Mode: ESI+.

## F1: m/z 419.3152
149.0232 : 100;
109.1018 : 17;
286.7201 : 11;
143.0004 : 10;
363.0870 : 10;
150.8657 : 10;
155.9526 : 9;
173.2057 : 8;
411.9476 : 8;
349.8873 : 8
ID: The ion is C26H43O4+. Likely class: Benzene and substituted derivatives. It comes off at 955 s.
Possible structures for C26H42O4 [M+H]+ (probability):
  Octyl decyl phthalate, CCCCCCCCCCOC(=O)c1ccccc1C(=O)OCCCCCCCC: 0.08
  Diisononyl phthalate, CC(C)CCCCCCOC(=O)c1ccccc1C(=O)OCCCCCCC(C)C: 0.05
  Dinonyl phthalate, CCCCCCCCCOC(=O)c1ccccc1C(=O)OCCCCCCCCC: 0.03
  other: 0.84
Peak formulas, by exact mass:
  109.1018 = C8H13+
  149.0232 = C8H5O3+

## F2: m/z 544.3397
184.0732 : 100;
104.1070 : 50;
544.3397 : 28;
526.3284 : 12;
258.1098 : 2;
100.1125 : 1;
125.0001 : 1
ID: lysophosphatidylcholine; LPC 20:4; C28H50NO7P; [M+H]+. It comes off at 978 s.
Peak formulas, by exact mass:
  104.1070 = C5H14NO+
  184.0732 = C5H15NO4P+
  526.3284 = C28H49NO6P+ loss of H2O
  544.3397 = precursor

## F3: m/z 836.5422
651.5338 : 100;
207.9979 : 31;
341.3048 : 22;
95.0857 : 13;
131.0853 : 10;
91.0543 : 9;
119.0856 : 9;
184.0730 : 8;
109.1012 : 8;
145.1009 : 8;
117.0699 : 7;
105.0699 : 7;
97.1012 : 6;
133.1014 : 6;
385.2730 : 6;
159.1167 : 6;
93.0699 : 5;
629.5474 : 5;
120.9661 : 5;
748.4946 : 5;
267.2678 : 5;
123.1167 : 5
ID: Level 3: PS 40:6 | C46H78NO10P | [M+H]+. Only the total of carbons and double bonds is known. It comes off at 976 s.
Peak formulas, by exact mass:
  91.0543 = C7H7+
  93.0699 = C7H9+
  95.0857 = C7H11+
  97.1012 = C7H13+
  105.0699 = C8H9+
  109.1012 = C8H13+
  117.0699 = C9H9+
  119.0856 = C9H11+
  123.1167 = C9H15+
  131.0853 = C10H11+
  133.1014 = C10H13+
  145.1009 = C11H13+
  159.1167 = C12H15+
  267.2678 = C18H35O+
  341.3048 = C21H41O3+
  748.4946 = C42H71NO8P+ loss of C4H8O2

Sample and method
Sample origin: Mus musculus
MS platform: LTQ Orbitrap Velos Pro
Preparation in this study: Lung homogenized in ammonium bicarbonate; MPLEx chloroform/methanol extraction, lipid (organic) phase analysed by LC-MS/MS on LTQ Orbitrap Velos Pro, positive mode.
Material: lung
Time: 4 days
Method: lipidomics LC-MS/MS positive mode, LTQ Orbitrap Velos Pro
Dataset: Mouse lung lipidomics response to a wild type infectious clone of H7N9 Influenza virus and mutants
